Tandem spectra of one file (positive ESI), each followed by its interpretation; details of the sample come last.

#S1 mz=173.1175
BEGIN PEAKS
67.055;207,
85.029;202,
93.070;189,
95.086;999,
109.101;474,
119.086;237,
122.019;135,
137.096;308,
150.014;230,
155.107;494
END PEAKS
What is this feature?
Level 3: related to the [M+H]+ ion of gamma-Decalactone, CCCCCCC1CCC(=O)O1, with +O -CH2 (+1.9793 Da). Ion C9H17O3+, neutral C9H16O3. Treat the relationship as a lead only. Observed at 206 s.
Peaks:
m/z 155.107 C9H15O2+ (H2O lost)
m/z 137.096 C9H13O+ (2 H2O lost)
m/z 119.086 C9H11+ (3 H2O lost)
m/z 109.101 C8H13+ (CH2O2 + H2O lost)
m/z 95.086 C7H11+ (C2H6O3 lost)
m/z 93.070 C7H9+ (C2H8O3 lost)
m/z 85.029 C4H5O2+ (C5H12O lost)
m/z 67.055 C5H7+

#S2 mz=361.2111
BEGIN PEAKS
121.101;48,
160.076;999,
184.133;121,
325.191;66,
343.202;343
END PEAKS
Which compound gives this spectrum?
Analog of 3-hydroxynonanoyl serotonin (CCCCCCC(O)CC(=O)NCCc1c[nH]c2ccc(O)cc12); mass difference +27.9949, +CO. Ion C20H29N2O4+, neutral C20H28N2O4. The link is tentative. Observed at 204 s.
Peaks:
m/z 343.202 C20H27N2O3+ (H2O lost)
m/z 184.133 C10H18NO2+
m/z 160.076 C10H10NO+

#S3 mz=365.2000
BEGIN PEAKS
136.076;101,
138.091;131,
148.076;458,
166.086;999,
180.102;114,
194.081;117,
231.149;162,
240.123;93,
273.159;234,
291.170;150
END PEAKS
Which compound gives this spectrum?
No annotation. Observed at 208 s.

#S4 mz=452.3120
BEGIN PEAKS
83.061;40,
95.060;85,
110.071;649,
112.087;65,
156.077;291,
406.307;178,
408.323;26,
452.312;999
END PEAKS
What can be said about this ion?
C24H42N3O5+; most likely C24H41N3O5 as [M+H]+. No structure assigned. Class: Carboxylic acids and derivatives. (p = 0.92). Observed at 205 s.
Candidates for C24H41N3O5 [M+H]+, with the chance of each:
0.09 O=C(O)CCCCCCCCCCCCCCCCC(=O)NC(Cc1cnc[nH]1)C(=O)O (in silico)
0.05 O=C(CCCCCCCC1OC1CCCCCCCCO)NC(Cc1cnc[nH]1)C(=O)O (in silico)
0.86 none of these
Peaks:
m/z 452.312 C24H42N3O5+ precursor
m/z 408.323 C23H42N3O3+ (CO2 lost)
m/z 406.307 C23H40N3O3+ (CH2O2 lost)
m/z 156.077 C6H10N3O2+
m/z 112.087 C5H10N3+
m/z 110.071 C5H8N3+
m/z 95.060 C5H7N2+
m/z 83.061 C4H7N2+

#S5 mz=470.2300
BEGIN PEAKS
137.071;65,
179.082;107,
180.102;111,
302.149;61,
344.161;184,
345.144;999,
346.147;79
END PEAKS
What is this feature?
No annotation. Observed at 203 s.

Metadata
Organism: Homo sapiens
Acquired on: Q Exactive
Preparation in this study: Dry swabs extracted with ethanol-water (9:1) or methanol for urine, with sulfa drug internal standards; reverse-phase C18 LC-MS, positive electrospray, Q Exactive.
This injection: clinical group: healthy; extract: ethanol-water (9:1); method: C18 positive ESI, Q Exactive; material: feces
Project: Amerindians UrbanizationGradient
Accession: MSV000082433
